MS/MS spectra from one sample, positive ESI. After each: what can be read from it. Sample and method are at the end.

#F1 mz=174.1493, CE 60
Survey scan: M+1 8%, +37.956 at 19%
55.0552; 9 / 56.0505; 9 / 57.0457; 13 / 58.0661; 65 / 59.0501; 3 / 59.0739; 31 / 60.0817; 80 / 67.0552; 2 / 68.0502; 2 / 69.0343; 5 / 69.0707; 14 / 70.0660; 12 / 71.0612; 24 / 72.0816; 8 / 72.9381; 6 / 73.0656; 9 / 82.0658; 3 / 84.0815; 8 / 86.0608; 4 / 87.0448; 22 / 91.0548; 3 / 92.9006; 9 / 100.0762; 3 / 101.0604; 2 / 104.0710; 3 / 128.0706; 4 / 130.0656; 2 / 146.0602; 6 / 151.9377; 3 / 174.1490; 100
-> Fragment formulas: 60.0817 C3H10N+, 58.0661 C3H8N+. The ion is C9H20NO2+. Class: Carboxylic acids and derivatives. (p = 1.00). Retention time: 2.7 min.
Chance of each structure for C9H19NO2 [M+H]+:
17% 3-methyl-2-(trimethylammonio)pentanoate, CCC(C)C(C(=O)[O-])[N+](C)(C)C
11% [(1S)-1-carboxy-3-methylbutyl]-trimethylazanium, CC(C)CC(C(=O)[O-])[N+](C)(C)C
72% none of these

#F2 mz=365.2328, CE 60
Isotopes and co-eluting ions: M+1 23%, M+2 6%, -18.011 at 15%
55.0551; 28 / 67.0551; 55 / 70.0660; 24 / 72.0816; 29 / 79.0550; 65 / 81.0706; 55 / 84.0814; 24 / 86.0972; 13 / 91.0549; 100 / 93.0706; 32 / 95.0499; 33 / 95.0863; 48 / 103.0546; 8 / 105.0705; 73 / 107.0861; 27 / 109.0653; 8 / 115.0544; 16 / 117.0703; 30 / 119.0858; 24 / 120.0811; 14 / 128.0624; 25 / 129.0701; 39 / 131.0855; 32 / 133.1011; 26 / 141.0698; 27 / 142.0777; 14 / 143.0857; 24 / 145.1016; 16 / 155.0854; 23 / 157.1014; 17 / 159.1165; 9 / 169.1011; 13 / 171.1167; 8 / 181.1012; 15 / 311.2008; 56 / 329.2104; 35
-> Main product ions: 105.0705 C8H9+, 91.0549 C7H7+, 81.0706 C6H9+, 79.0550 C6H7+. Precursor ion composition C21H33O5+; no structure assigned. Retention time: 3.2 min.

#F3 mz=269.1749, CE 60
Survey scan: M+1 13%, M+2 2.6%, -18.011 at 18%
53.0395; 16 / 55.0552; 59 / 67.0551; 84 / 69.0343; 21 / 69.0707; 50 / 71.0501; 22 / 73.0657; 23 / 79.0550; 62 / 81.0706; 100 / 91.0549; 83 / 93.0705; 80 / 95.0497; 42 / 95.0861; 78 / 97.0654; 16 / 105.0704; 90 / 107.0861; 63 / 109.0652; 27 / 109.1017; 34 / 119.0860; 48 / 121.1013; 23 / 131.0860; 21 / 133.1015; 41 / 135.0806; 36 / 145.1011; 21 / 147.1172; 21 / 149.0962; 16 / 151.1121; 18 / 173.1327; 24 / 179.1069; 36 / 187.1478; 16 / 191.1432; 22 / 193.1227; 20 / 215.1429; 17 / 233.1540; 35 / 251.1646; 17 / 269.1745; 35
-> Assigned ions: 105.0704 C8H9+, 81.0706 C6H9+. The ion is C15H25O4+. (p = 1.00). Retention time: 3.2 min.

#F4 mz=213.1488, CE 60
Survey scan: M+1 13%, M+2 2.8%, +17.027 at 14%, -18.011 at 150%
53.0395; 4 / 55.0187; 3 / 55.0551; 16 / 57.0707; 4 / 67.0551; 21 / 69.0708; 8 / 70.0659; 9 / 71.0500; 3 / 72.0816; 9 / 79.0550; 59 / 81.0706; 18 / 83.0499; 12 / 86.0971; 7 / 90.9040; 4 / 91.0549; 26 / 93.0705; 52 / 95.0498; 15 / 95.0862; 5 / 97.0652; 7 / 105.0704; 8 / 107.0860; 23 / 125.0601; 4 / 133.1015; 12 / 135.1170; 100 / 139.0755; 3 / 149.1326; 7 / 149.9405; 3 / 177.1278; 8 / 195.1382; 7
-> Fragment formulas: 135.1170 C10H15+, 79.0550 C6H7+. The ion is C12H21O3+. (p = 1.00). Retention time: 3.3 min.
Chance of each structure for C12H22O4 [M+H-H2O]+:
13% Dodecanedioic acid, O=C(O)CCCCCCCCCCC(=O)O
87% none of these

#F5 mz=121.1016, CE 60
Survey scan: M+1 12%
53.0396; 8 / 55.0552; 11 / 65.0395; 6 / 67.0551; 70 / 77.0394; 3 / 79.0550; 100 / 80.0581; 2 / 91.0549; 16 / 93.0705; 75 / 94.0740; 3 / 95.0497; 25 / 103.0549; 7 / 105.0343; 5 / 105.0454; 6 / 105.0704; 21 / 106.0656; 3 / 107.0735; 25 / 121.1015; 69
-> Main product ions: 105.0704 C8H9+, 93.0705 C7H9+, 91.0549 C7H7+, 79.0550 C6H7+, 67.0551 C5H7+, 55.0552 C4H7+. The ion is C9H13+. (p = 1.00). Retention time: 3.3 min.

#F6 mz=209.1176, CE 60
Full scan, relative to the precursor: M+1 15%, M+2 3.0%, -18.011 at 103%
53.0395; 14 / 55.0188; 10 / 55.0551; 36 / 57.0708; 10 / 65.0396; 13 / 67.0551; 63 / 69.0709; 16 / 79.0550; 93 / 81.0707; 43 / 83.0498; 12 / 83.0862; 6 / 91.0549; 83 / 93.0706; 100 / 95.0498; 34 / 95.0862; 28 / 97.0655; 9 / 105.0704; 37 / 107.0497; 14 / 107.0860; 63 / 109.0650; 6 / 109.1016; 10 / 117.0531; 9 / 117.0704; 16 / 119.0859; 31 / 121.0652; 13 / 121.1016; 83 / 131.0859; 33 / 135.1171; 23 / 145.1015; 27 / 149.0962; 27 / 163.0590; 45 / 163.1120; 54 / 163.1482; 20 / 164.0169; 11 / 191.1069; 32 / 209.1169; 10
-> Peaks explained: 121.1016 C9H13+, 107.0860 C8H11+, 93.0706 C7H9+, 91.0549 C7H7+, 79.0550 C6H7+, 67.0551 C5H7+. The ion is C12H17O3+. (p = 0.99). Retention time: 3.3 min.

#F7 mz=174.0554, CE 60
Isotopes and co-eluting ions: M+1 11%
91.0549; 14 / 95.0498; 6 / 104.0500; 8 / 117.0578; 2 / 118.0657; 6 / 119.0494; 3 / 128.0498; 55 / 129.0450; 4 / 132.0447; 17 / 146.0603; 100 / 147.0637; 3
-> Fragment formulas: 146.0603 C9H8NO+, 132.0447 C8H6NO+, 128.0498 C9H6N+, 118.0657 C8H8N+, 104.0500 C7H6N+, 91.0549 C7H7+. The ion is C10H8NO2+. (p = 1.00). Retention time: 3.4 min.
Chance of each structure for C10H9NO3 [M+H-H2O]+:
30% (2-oxo-2,3-dihydro-1H-indol-3-yl)acetic acid, O=C(O)CC1C(O)=Nc2ccccc21
70% none of these

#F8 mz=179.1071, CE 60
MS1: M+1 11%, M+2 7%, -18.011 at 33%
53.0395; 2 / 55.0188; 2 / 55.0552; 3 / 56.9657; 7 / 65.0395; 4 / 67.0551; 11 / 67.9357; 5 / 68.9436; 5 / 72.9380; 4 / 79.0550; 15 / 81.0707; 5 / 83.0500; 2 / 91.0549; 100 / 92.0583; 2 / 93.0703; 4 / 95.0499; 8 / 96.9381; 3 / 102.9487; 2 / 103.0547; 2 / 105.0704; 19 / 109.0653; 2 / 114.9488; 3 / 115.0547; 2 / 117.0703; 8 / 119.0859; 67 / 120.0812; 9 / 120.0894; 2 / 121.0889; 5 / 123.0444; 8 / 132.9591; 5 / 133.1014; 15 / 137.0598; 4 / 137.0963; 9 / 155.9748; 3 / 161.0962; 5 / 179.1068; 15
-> Main product ions: 119.0859 C9H11+, 91.0549 C7H7+. The ion is C11H15O2+. (p = 1.00). Retention time: 3.4 min.

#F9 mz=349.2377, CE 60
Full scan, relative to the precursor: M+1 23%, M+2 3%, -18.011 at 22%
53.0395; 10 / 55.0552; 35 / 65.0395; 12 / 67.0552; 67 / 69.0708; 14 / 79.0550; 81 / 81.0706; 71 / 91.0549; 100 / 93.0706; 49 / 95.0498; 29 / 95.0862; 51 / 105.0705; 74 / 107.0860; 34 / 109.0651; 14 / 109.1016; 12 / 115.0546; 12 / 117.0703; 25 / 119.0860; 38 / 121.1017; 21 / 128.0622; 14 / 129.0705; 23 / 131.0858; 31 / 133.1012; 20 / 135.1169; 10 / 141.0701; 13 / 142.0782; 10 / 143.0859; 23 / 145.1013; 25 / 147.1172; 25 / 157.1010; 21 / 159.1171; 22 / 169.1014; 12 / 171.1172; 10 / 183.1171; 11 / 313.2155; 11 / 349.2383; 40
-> Fragments: 105.0705 C8H9+, 91.0549 C7H7+, 79.0550 C6H7+. The ion is C21H33O4+. (p = 1.00). Retention time: 3.4 min.

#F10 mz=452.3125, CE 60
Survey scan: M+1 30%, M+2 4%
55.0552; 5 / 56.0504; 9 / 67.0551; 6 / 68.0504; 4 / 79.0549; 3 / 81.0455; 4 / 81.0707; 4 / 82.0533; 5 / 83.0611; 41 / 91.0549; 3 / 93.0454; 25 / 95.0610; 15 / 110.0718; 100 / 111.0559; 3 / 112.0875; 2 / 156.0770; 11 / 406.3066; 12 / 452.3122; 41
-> Assigned ions: 156.0770 C6H10N3O2+, 110.0718 C5H8N3+, 95.0610 C5H7N2+, 93.0454 C5H5N2+, 83.0611 C4H7N2+, 56.0504 C3H6N+. Likely formula C24H41N3O5 ([M+H]+, ion C24H42N3O5+). Class: Carboxylic acids and derivatives. (p = 0.92). Retention time: 3.5 min.
Chance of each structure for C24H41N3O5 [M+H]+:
9% O=C(O)CCCCCCCCCCCCCCCCC(=O)NC(Cc1cnc[nH]1)C(=O)O (in silico)
5% O=C(CCCCCCCC1OC1CCCCCCCCO)NC(Cc1cnc[nH]1)C(=O)O (in silico)
86% none of these

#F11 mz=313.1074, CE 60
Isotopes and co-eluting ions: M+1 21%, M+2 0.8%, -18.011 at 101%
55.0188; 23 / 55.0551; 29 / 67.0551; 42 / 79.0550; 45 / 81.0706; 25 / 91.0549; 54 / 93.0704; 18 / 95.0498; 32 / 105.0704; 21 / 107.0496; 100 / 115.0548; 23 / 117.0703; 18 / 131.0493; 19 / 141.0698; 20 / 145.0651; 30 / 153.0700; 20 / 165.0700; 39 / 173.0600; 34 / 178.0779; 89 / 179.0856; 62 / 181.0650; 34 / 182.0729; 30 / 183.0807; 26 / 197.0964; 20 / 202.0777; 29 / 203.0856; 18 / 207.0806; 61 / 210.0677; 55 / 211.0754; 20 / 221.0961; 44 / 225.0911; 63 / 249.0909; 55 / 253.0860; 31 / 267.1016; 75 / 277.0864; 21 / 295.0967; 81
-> Fragment formulas: 179.0856 C14H11+, 107.0496 C7H7O+. The ion is C18H17O5+. (p = 0.99). Retention time: 3.5 min.

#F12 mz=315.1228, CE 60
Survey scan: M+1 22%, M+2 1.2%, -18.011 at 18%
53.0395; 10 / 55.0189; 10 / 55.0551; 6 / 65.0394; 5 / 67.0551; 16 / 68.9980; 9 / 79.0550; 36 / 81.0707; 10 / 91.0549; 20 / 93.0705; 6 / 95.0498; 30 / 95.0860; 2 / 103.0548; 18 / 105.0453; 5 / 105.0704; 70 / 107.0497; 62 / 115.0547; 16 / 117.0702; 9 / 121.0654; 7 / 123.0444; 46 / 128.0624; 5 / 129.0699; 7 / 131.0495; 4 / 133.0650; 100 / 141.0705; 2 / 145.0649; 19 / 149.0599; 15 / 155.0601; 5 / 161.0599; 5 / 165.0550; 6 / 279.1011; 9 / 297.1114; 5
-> Assigned ions: 133.0650 C9H9O+, 123.0444 C7H7O2+, 107.0497 C7H7O+, 105.0704 C8H9+. Likely formula C18H18O5 ([M+H]+, ion C18H19O5+). (p = 0.81). Retention time: 3.8 min.
Chance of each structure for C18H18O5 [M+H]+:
15% 5-Hydroxyenterolactone, O=C1OCC(Cc2cccc(O)c2)C1Cc1cc(O)cc(O)c1
5% O=C1OCC(C(O)c2cccc(O)c2)C1Cc1cccc(O)c1
4% 6-Hydroxyenterolactone, O=C1OCC(Cc2cccc(O)c2)C1Cc1cc(O)ccc1O
3% 2-Hydroxyenterolactone, O=C1OCC(Cc2cccc(O)c2)C1Cc1cccc(O)c1O
73% none of these

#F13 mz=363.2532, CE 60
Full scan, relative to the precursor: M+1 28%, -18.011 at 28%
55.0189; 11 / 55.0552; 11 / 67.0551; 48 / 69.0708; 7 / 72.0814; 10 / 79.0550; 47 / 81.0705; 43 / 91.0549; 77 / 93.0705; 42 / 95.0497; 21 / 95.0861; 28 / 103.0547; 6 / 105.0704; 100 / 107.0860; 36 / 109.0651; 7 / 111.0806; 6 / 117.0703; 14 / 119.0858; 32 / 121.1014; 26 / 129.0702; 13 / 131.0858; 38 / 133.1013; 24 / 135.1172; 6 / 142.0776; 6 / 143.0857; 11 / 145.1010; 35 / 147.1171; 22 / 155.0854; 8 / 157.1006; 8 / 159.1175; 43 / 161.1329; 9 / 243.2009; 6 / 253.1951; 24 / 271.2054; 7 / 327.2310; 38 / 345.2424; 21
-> Fragment formulas: 105.0704 C8H9+, 91.0549 C7H7+. The ion is C22H35O4+. (p = 0.99). Retention time: 4.7 min.

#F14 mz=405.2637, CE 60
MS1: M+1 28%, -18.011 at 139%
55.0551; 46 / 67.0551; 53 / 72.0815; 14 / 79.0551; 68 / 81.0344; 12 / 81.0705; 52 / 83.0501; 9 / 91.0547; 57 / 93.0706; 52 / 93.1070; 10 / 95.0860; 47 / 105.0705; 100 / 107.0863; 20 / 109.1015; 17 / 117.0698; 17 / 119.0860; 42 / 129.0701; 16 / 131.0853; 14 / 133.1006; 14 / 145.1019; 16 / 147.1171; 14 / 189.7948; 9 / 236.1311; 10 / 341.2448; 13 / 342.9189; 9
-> Fragment formulas: 105.0705 C8H9+, 93.0706 C7H9+, 91.0547 C7H7+, 81.0705 C6H9+, 79.0551 C6H7+, 67.0551 C5H7+. The ion is C24H37O5+. (p = 1.00). Retention time: 4.8 min.

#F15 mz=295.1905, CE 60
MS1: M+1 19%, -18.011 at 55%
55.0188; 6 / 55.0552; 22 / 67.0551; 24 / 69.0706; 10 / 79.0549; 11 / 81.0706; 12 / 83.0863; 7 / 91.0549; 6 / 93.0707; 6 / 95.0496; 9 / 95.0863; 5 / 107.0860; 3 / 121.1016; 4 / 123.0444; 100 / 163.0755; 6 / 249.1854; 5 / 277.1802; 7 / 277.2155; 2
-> Peaks explained: 123.0444 C7H7O2+, 81.0706 C6H9+, 67.0551 C5H7+, 55.0552 C4H7+. Likely formula C17H26O4 ([M+H]+, ion C17H27O4+). (p = 0.95). Retention time: 5.1 min.
Chance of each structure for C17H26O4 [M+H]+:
12% O=C(O)CCCCCCCCCCc1cc(O)cc(O)c1 (in silico)
4% 11-(3,4-dihydroxyphenyl)undecanoic acid, O=C(O)CCCCCCCCCCc1ccc(O)c(O)c1
3% 1-(3,5-dihydroxyphenyl)nonan-2-yl acetate, CCCCCCCC(Cc1cc(O)cc(O)c1)OC(C)=O
81% none of these

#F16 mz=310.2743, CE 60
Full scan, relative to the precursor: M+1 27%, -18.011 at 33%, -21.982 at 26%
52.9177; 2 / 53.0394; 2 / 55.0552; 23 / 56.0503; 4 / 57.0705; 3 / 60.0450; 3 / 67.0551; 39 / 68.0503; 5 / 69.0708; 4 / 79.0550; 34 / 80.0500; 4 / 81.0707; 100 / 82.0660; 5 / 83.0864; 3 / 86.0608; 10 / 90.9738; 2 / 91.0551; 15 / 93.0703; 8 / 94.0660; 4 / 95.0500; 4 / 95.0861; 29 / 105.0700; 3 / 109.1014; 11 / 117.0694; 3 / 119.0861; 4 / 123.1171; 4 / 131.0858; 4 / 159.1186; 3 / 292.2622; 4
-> Fragment formulas: 81.0707 C6H9+, 79.0550 C6H7+, 67.0551 C5H7+. The ion is C19H36NO2+. (p = 0.99). Retention time: 5.1 min.

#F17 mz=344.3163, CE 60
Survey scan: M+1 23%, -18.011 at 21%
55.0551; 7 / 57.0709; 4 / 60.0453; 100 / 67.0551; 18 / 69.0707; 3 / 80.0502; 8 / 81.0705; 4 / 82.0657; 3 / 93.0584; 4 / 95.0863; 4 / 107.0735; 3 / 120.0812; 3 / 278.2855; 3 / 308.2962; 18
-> Assigned ions: 308.2962 C20H38NO+, 80.0502 C5H6N+, 67.0551 C5H7+, 60.0453 C2H6NO+, 57.0709 C4H9+, 55.0551 C4H7+. Likely formula C20H41NO3 ([M+H]+, ion C20H42NO3+). (p = 0.96). Retention time: 5.3 min.

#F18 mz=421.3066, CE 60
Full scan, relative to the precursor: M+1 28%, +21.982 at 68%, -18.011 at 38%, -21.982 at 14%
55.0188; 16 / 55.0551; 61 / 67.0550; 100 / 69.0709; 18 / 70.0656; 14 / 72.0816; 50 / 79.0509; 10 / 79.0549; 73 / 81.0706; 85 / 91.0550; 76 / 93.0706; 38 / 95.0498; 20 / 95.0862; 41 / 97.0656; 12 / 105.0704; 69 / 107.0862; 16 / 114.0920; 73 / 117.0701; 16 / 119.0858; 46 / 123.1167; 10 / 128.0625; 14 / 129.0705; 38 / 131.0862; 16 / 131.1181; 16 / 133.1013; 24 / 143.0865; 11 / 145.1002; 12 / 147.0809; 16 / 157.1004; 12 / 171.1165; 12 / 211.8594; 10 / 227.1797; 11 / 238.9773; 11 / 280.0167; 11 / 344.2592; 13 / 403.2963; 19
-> Likely formula C24H40N2O4 ([M+H]+, ion C24H41N2O4+). (p = 0.73). Retention time: 5.5 min.

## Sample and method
MS platform: Thermo Q Exactive Orbitrap
Preparation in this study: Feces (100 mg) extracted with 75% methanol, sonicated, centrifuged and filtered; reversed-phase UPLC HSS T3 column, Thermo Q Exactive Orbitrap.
Sample: run type: pooled QC; duration: 2 weeks; chromatography: Reversed phase; ACQUITY UPLC HSS T3 (100 x 2.1mm, 1.8um); material: Feces
Data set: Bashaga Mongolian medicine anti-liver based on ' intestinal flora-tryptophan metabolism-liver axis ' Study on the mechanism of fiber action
